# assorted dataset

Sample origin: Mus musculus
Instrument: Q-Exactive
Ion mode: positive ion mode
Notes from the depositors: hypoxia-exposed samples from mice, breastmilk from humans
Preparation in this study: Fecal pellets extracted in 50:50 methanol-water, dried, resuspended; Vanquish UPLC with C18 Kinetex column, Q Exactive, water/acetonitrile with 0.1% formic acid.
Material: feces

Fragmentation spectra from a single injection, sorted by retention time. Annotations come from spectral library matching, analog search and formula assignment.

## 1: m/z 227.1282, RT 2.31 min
67.055;4
70.065;4
71.050;8 (C4H7O+)
79.054;4 (C6H7+)
81.070;5 (C6H9+)
84.081;5
85.065;6 (C5H9O+)
86.097;8
91.054;4 (C7H7+)
93.070;5 (C7H9+)
107.086;9 (C8H11+)
116.071;4
119.086;8 (C9H11+)
121.102;100
122.105;10
128.951;6
131.086;6 (C10H11+ loss of C2H8O4)
133.102;14 (C10H13+ loss of C2H6O4)
135.117;4 (C10H15+ loss of C2H4O4)
145.102;6 (C11H13+ loss of CH6O4)
146.962;4
147.117;9 (C11H15+ loss of CH4O4)
149.096;10 (C10H13O+ loss of C2H6O3)
163.112;22 (C11H15O+ loss of CH2O2 + H2O)
163.148;6
163.940;13
167.071;9 (C9H11O3+ loss of C3H8O)
167.107;5 (C10H15O2+ loss of C2H4O2)
181.123;15 (C11H17O2+ loss of CH2O2)
181.951;7
186.957;5
191.107;24 (C12H15O2+ loss of 2 H2O)
192.111;4
193.123;10
209.118;8 (C12H17O3+ loss of H2O)
227.128;12 (precursor)
ID: Composition C12H19O4+; not identified further.

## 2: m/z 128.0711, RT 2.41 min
55.055;11 (C4H7+ loss of C2H3NO2)
70.066;7 (C4H8N+ loss of C2H2O2)
77.001;5
82.065;100 (C5H8N+ loss of CH2O2)
83.049;4
83.069;7
83.086;5
84.045;22 (C4H6NO+ loss of C2H4O)
84.081;19 (C5H10N+ loss of CO2)
86.007;67
86.060;10 (C4H8NO+ loss of C2H2O)
88.076;11
95.012;7
98.014;5
100.076;11 (C5H10NO+ loss of CO)
110.024;4
110.060;4
111.969;18
112.967;6
128.071;63 (precursor)
ID: Composition C6H10NO2+; not identified further.
Ranked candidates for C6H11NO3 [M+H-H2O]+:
- Allysine, NC(CCCC=O)C(=O)O (0.07)
- 5-oxo-norleucine, CC(=O)CCC(N)C(=O)O (0.04)
- 4-amino-5-oxohexanoic acid, CC(=O)C(N)CCC(=O)O (0.04)
- none of these (0.85)

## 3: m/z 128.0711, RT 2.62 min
55.055;12 (C4H7+ loss of C2H3NO2)
57.045;3
70.066;6 (C4H8N+ loss of C2H2O2)
77.001;7
82.065;100 (C5H8N+ loss of CH2O2)
83.069;6
83.086;4
84.045;16 (C4H6NO+ loss of C2H4O)
84.081;16 (C5H10N+ loss of CO2)
86.007;66
86.060;11 (C4H8NO+ loss of C2H2O)
88.076;14
95.012;7
98.014;5
100.076;12 (C5H10NO+ loss of CO)
109.023;4
110.060;5 (C6H8NO+ loss of H2O)
111.969;20
112.967;7
128.071;65 (precursor)
ID: Composition C6H10NO2+; not identified further.
Ranked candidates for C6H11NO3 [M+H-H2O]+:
- Allysine, NC(CCCC=O)C(=O)O (0.07)
- 5-oxo-norleucine, CC(=O)CCC(N)C(=O)O (0.04)
- 4-amino-5-oxohexanoic acid, CC(=O)C(N)CCC(=O)O (0.04)
- none of these (0.85)

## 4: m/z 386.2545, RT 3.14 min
67.055;21 (C5H7+)
69.070;25 (C5H9+)
79.055;20 (C6H7+)
81.070;40 (C6H9+)
86.097;31
91.054;30 (C7H7+)
93.070;38 (C7H9+)
95.086;30 (C7H11+)
97.065;26 (C6H9O+)
105.070;30 (C8H9+)
107.086;46 (C8H11+)
109.065;55 (C7H9O+)
109.102;24 (C8H13+)
117.070;27 (C9H9+)
119.086;31 (C9H11+)
121.102;29
123.081;19 (C8H11O+)
131.086;31 (C10H11+)
133.102;33 (C10H13+)
135.081;22 (C9H11O+)
137.097;22 (C9H13O+)
143.086;20 (C11H11+)
145.102;33 (C11H13+)
149.097;28 (C10H13O+)
157.102;19 (C12H13+)
159.117;25 (C12H15+)
161.096;26 (C11H13O+)
167.107;100 (C10H15O2+)
171.117;20 (C13H15+)
183.118;20 (C14H15+)
232.095;19
289.180;23 (C18H25O3+ loss of C2H11NO3)
307.191;54 (C18H27O4+ loss of C2H9NO2)
315.196;24 (C20H27O3+ loss of H9NO3)
333.207;28 (C20H29O4+ loss of 2 H2O + NH3)
335.186;47
ID: Composition C20H36NO6+; not identified further.

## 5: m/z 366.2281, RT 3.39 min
69.070;3
81.070;5 (C6H9+)
84.081;4
86.097;3
93.070;4
95.086;8 (C7H11+)
105.070;3
107.086;4 (C8H11+)
109.065;3
119.086;4 (C9H11+)
121.102;3
131.086;3
133.102;3
143.086;3
173.097;7 (C12H13O+)
187.113;4 (C13H15O+)
209.133;8
211.113;25
211.149;5
212.116;4
249.164;8 (C19H21+)
267.175;100 (C19H23O+ loss of CH9NO4)
268.178;22
285.185;31 (C19H25O2+ loss of CH7NO3)
286.189;7
295.170;4 (C20H23O2+ loss of H9NO3)
313.180;21 (C20H25O3+ loss of 2 H2O + NH3)
314.184;5
331.191;57 (C20H27O4+ loss of H2O + NH3)
332.194;13
349.200;4
349.285;4
ID: Likely formula C20H28O5 ([M+NH4]+, ion C20H32NO5+).

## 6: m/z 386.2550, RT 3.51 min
67.055;60 (C5H7+)
69.070;49 (C5H9+)
79.055;58 (C6H7+)
81.070;100 (C6H9+)
83.086;31 (C6H11+)
84.081;33
86.097;33
91.054;60 (C7H7+)
93.070;85 (C7H9+)
95.086;71 (C7H11+)
97.065;45 (C6H9O+)
105.070;78 (C8H9+)
107.086;90 (C8H11+)
109.065;56 (C7H9O+)
109.102;66 (C8H13+)
117.070;52 (C9H9+)
119.086;67 (C9H11+)
121.065;42 (C8H9O+)
121.102;60
123.081;34 (C8H11O+)
131.086;59 (C10H11+)
133.102;80 (C10H13+)
137.097;39 (C9H13O+)
143.086;34 (C11H11+)
145.102;51 (C11H13+)
147.081;39 (C10H11O+)
147.118;52 (C11H15+)
149.097;54 (C10H13O+)
149.133;36 (C11H17+)
159.117;47 (C12H15+)
161.096;32 (C11H13O+)
161.133;31 (C12H17+)
165.092;36 (C10H13O2+)
185.133;34 (C14H17+)
315.195;40 (C20H27O3+ loss of H9NO3)
335.223;33
ID: Composition C20H36NO6+; not identified further.

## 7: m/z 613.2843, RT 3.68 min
70.066;23 (C4H8N+)
72.081;18 (C4H10N+)
81.070;7 (C6H9+)
84.081;9 (C5H10N+)
86.097;64 (C5H12N+)
93.070;6 (C7H9+)
95.086;9 (C7H11+)
107.086;9 (C8H11+)
110.072;7
120.081;42 (C8H10N+)
121.085;6
126.022;49 (C2H8NO3S+)
145.029;28 (C9H5O2+)
148.074;7
159.117;9 (C12H15+)
177.055;100 (C10H9O3+)
180.102;10 (C10H14NO2+)
199.149;11 (C15H19+)
202.085;8
208.064;12 (C7H14NO4S+)
209.133;15
213.165;8 (C16H21+)
227.143;14 (C16H19O+)
278.191;11 (C20H24N+)
279.147;7
311.137;10
319.242;24
323.138;7
337.253;47
338.257;11
439.187;26
462.268;85
463.271;25
480.279;27
481.281;10
498.288;16
ID: Likely formula C26H45NO10S2 ([M+NH4]+, ion C26H49N2O10S2+). Likely class: Steroids and steroid derivatives.

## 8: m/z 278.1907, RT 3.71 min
58.066;4 (C3H8N+ dimethyliminium)
84.081;11 (C5H10N+)
91.054;44 (C7H7+ benzyl/tropylium)
92.058;3
105.070;35 (C8H9+)
106.074;3
117.070;33 (C9H9+)
118.074;3
129.070;3 (C10H9+)
155.086;10 (C12H11+)
178.078;3
179.086;4 (C14H11+ loss of C6H13N)
191.086;16 (C15H11+ loss of C5H13N)
192.089;2
204.094;2
205.102;7 (C16H13+ (piece *C=C1c2ccccc2CCc2ccccc21))
206.105;1
218.109;7 (C17H14+•)
219.113;2
233.133;44 (C18H17+ loss of C2H7N)
234.136;9
278.191;100 (precursor)
ID: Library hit: Amitriptyline; C20H23N; [M+H]+; CN(C)CCC=C1c2ccccc2CCc2ccccc21.

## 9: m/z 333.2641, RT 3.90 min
57.070;8 (C4H9+)
67.055;52 (C5H7+)
69.070;16 (C5H9+)
71.086;10 (C5H11+)
79.054;8 (C6H7+)
81.070;73 (C6H9+)
83.086;13 (C6H11+)
85.101;24 (C6H13+)
93.070;16 (C7H9+)
95.086;70 (C7H11+)
97.101;9 (C7H13+)
99.081;12 (C6H11O+)
107.086;15 (C8H11+)
109.102;36 (C8H13+)
113.096;32 (C7H13O+)
121.102;19
123.117;28 (C9H15+)
131.086;8 (C10H11+)
133.102;20 (C10H13+)
135.117;13 (C10H15+)
137.133;20 (C10H17+)
147.117;14 (C11H15+)
149.096;8 (C10H13O+)
149.133;24 (C11H17+)
151.149;7 (C11H19+)
159.117;11 (C12H15+)
161.133;10 (C12H17+)
167.143;7 (C11H19O+)
173.133;12 (C13H17+)
177.128;7 (C12H17O+)
195.139;11
243.211;13 (C18H27+ loss of H10O5)
261.222;16 (C18H29O+ loss of H8O4)
279.232;100 (C18H31O2+ loss of 3 H2O)
280.236;23
297.243;9 (C18H33O3+ loss of 2 H2O)
ID: Likely formula C18H36O5 ([M+H]+, ion C18H37O5+). Likely class: Fatty Acyls.
Ranked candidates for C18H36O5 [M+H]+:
- CCCCCC(O)C(O)CC(O)CCCCCCCCC(=O)O (in silico) (0.05)
- 9,10,13-trihydroxystearic acid, CCCCCC(O)CCC(O)C(O)CCCCCCCC(=O)O (0.04)
- 9,12,13-trihydroxyoctadecanoic acid, CCCCCC(O)C(O)CCC(O)CCCCCCCC(=O)O (in silico) (0.03)
- none of these (0.88)

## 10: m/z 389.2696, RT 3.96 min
74.072;35
81.070;40 (C6H9+)
93.070;30 (C7H9+)
95.086;48 (C7H11+)
105.070;32 (C8H9+)
107.086;38 (C8H11+)
109.065;15
109.102;35 (C8H13+)
119.086;33 (C9H11+)
121.102;31
131.086;20 (C10H11+)
133.102;34 (C10H13+)
135.117;28 (C10H15+)
145.102;41 (C11H13+)
147.117;33 (C11H15+)
149.024;19
157.102;23 (C12H13+)
159.117;67 (C12H15+)
161.133;31 (C12H17+)
173.133;22 (C13H17+)
175.149;15 (C13H19+)
185.133;24 (C14H17+)
197.134;19 (C15H17+)
199.149;29 (C15H19+)
209.133;17
211.149;15 (C16H19+)
213.165;25 (C16H21+)
335.238;39 (C24H31O+ loss of 3 H2O)
337.255;17
353.248;100 (C24H33O2+ loss of 2 H2O)
354.252;27
355.264;70
371.258;52 (C24H35O3+ loss of H2O)
372.262;17
373.275;26
389.267;16 (precursor)
ID: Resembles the [M+H-H2O]+ spectrum of cholic acid (CC(CCC(=O)O)C1CCC2C3C(O)CC4CC(O)CCC4(C)C3CC(O)C12C, m/z 391.2843); the precursor differs by -H2. That gives C24H37O4+. Treat the relationship as a lead only.

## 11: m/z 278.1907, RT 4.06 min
58.066;4 (C3H8N+ dimethyliminium)
67.055;3
81.070;3
84.081;10 (C5H10N+)
91.054;39 (C7H7+ benzyl/tropylium)
92.058;4
93.070;1
95.086;3
105.070;31 (C8H9+)
106.074;4
109.102;1
117.070;29 (C9H9+)
118.074;3
121.102;1
129.070;3 (C10H9+)
141.071;1 (C11H9+)
149.024;1
155.086;8 (C12H11+)
178.078;3
178.123;2
179.086;2 (C14H11+ loss of C6H13N)
191.086;15 (C15H11+ loss of C5H13N)
192.089;2
193.103;1 (C15H13+ loss of C5H11N)
204.094;2
205.102;6 (C16H13+ (piece *C=C1c2ccccc2CCc2ccccc21))
206.105;1
218.109;8 (C17H14+•)
219.113;2
233.133;40 (C18H17+ loss of C2H7N)
234.136;9
238.144;2
278.191;100 (precursor)
ID: Neutral formula C20H23N ([M+H]+); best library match Amitriptyline, SMILES CN(C)CCC=C1c2ccccc2CCc2ccccc21. Belongs to Benzenoids / Dibenzocycloheptenes.

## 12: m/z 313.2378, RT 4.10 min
55.055;16 (C4H7+)
67.055;52 (C5H7+)
69.070;24 (C5H9+)
71.050;16 (C4H7O+)
71.086;44 (C5H11+)
79.055;17 (C6H7+)
81.070;47 (C6H9+)
83.086;30 (C6H11+)
84.960;15
93.070;33 (C7H9+)
95.086;38 (C7H11+)
97.101;33 (C7H13+)
99.081;47 (C6H11O+)
105.070;18 (C8H9+)
107.086;35 (C8H11+)
109.102;51 (C8H13+)
119.086;16 (C9H11+)
121.102;27
125.097;29 (C8H13O+)
127.112;14 (C8H15O+)
133.102;23 (C10H13+)
135.117;34 (C10H15+)
141.128;93 (C9H17O+)
145.102;17 (C11H13+)
151.112;17 (C10H15O+)
161.133;20 (C12H17+)
163.112;21 (C11H15O+)
169.123;37 (C10H17O2+)
189.113;29 (C9H17O4+)
192.912;18
248.901;28
266.911;20
277.217;88 (C18H29O2+ loss of 2 H2O)
278.220;22
295.227;100 (C18H31O3+ loss of H2O)
296.231;25
ID: Composition C18H33O4+; not identified further.

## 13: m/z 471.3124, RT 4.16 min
81.070;51 (C6H9+)
93.070;39 (C7H9+)
95.086;52 (C7H11+)
97.065;55 (C6H9O+)
105.070;47 (C8H9+)
107.086;63 (C8H11+)
109.102;38 (C8H13+)
119.086;100 (C9H11+)
121.102;57
133.102;59 (C10H13+)
135.081;60 (C9H11O+)
135.117;40 (C10H15+)
145.102;63 (C11H13+)
147.117;52 (C11H15+)
149.097;70 (C10H13O+)
157.102;39 (C12H13+)
159.117;97 (C12H15+)
161.096;41 (C11H13O+)
161.133;49 (C12H17+)
171.117;51 (C13H15+)
173.133;81 (C13H17+)
175.112;85 (C12H15O+)
177.128;50 (C12H17O+)
185.133;64 (C14H17+)
187.149;48 (C14H19+)
189.128;37 (C13H17O+)
199.149;49 (C15H19+)
203.144;62 (C14H19O+)
213.164;38 (C16H21+)
215.144;36 (C15H19O+)
217.159;66 (C15H21O+)
233.154;43 (C15H21O2+)
259.170;38 (C17H23O2+)
389.285;54 (C28H37O+ loss of CH6O4)
407.295;65 (C28H39O2+ loss of CH2O2 + H2O)
435.290;71 (C29H39O3+ loss of 2 H2O)
ID: Likely formula C29H42O5 ([M+H]+, ion C29H43O5+).

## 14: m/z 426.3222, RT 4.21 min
81.070;6 (C6H9+)
93.070;5 (C7H9+)
95.086;7 (C7H11+)
105.070;6 (C8H9+)
107.086;11 (C8H11+)
109.102;5
119.086;7 (C9H11+)
121.102;7
131.086;4 (C10H11+)
133.102;9 (C10H13+)
135.117;6 (C10H15+)
145.102;9 (C11H13+)
147.117;14 (C11H15+)
149.133;4
159.117;12 (C12H15+)
161.133;13 (C12H17+)
173.133;5 (C13H17+)
185.133;5 (C14H17+)
199.149;5 (C15H19+)
207.139;7
211.149;6
213.164;12 (C16H21+)
223.170;5
227.144;4 (C16H19O+)
227.180;4 (C17H23+)
231.175;9
245.154;6
247.170;12
259.170;4
261.185;8
319.243;5
337.253;8 (C24H33O+ loss of H11NO4)
355.264;96 (C24H35O2+ loss of H9NO3)
356.267;29
373.274;100 (C24H37O3+ loss of 2 H2O + NH3)
374.278;31
ID: [M+NH4]+, C24H40O5, O=C(O)CCC(C)C1CCC2C3C(O)CC4CC(O)CCC4(C)C3CC(O)C12C, cholic acid [level 2]. Belongs to Lipids and lipid-like molecules > Steroids and steroid derivatives.

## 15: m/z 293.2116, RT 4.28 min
55.055;23 (C4H7+)
67.055;82 (C5H7+)
69.070;39 (C5H9+)
71.050;30 (C4H7O+)
71.086;31 (C5H11+)
79.054;50 (C6H7+)
81.070;98 (C6H9+)
83.049;32 (C5H7O+)
83.086;30 (C6H11+)
91.054;47 (C7H7+)
93.070;63 (C7H9+)
95.049;32 (C6H7O+)
95.086;70 (C7H11+)
97.065;46 (C6H9O+)
97.101;23 (C7H13+)
99.081;25 (C6H11O+)
105.070;72 (C8H9+)
107.086;59 (C8H11+)
109.065;41 (C7H9O+)
109.102;33 (C8H13+)
111.081;22 (C7H11O+)
119.086;59 (C9H11+)
121.102;47
123.081;53 (C8H11O+)
131.086;31 (C10H11+)
133.102;52 (C10H13+)
135.117;29 (C10H15+)
137.097;23 (C9H13O+)
145.102;31 (C11H13+)
147.117;43 (C11H15+)
151.112;50 (C10H15O+)
159.117;23 (C12H15+)
161.133;25 (C12H17+)
275.201;66 (C18H27O2+ loss of H2O)
277.217;34
293.211;100 (precursor)
ID: Composition C18H29O3+; not identified further. Likely class: Fatty Acyls.

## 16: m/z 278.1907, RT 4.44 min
55.055;2
58.066;2 (C3H8N+)
67.055;10
69.070;3
79.055;4
81.070;14
83.086;2
84.081;9 (C5H10N+)
91.054;40 (C7H7+)
92.058;3
93.070;5
95.086;13
105.070;29 (C8H9+)
106.073;3
107.086;4
109.101;6
117.070;28 (C9H9+)
118.074;2
121.102;7
123.117;3
129.070;3 (C10H9+)
133.102;2
135.117;5
147.117;2
149.024;4
149.133;2
155.086;9 (C12H11+)
178.078;3
179.087;2 (C14H11+ loss of C6H13N)
191.086;14 (C15H11+ loss of C5H13N)
192.089;2
205.102;5 (C16H13+ loss of C4H11N)
218.109;5 (C17H14+•)
233.133;38 (C18H17+ loss of C2H7N)
234.136;8
278.191;100 (precursor)
ID: C20H23N, [M+H]+: Amitriptyline or an isomer (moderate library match). CN(C)CCC=C1c2ccccc2CCc2ccccc21

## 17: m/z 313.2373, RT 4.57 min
55.055;17 (C4H7+)
67.055;61 (C5H7+)
69.070;26 (C5H9+)
71.050;16 (C4H7O+)
79.055;19 (C6H7+)
81.070;100 (C6H9+)
83.086;26 (C6H11+)
84.960;19
85.065;13 (C5H9O+)
91.054;16 (C7H7+)
93.070;37 (C7H9+)
95.086;94 (C7H11+)
97.101;19 (C7H13+)
105.070;16 (C8H9+)
107.086;30 (C8H11+)
109.102;67 (C8H13+)
119.086;21 (C9H11+)
121.102;40
123.117;30 (C9H15+)
125.097;14 (C8H13O+)
133.102;22 (C10H13+)
135.117;36 (C10H15+)
145.102;13 (C11H13+)
147.117;27 (C11H15+)
149.096;13 (C10H13O+)
149.133;22 (C11H17+)
161.133;20 (C12H17+)
173.133;14
192.911;17
248.901;36
261.222;15
266.911;24
269.190;18
277.217;28 (C18H29O2+ loss of 2 H2O)
279.232;41
295.228;13 (C18H31O3+ loss of H2O)
ID: Composition C18H33O4+; not identified further.

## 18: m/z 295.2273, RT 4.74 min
55.055;27 (C4H7+)
67.055;68 (C5H7+)
69.070;28 (C5H9+)
71.086;100 (C5H11+)
79.055;38 (C6H7+)
81.070;77 (C6H9+)
83.086;39 (C6H11+)
91.054;26 (C7H7+)
93.070;61 (C7H9+)
95.049;13 (C6H7O+)
95.086;56 (C7H11+)
97.065;11 (C6H9O+)
97.101;47 (C7H13+)
99.081;82 (C6H11O+)
105.070;27 (C8H9+)
107.086;46 (C8H11+)
109.102;42 (C8H13+)
111.081;13 (C7H11O+)
119.086;26 (C9H11+)
121.102;32
123.117;13 (C9H15+)
125.097;46 (C8H13O+)
133.102;25 (C10H13+)
135.117;34 (C10H15+)
145.102;12 (C11H13+)
147.117;20 (C11H15+)
149.133;17 (C11H17+)
151.112;65 (C10H15O+)
161.133;33 (C12H17+)
163.112;28 (C11H15O+)
179.144;22 (C12H19O+)
189.113;23
224.125;15
259.206;13 (C18H27O+ loss of 2 H2O)
277.217;75 (C18H29O2+ loss of H2O)
278.220;14
ID: Composition C18H31O3+; not identified further.
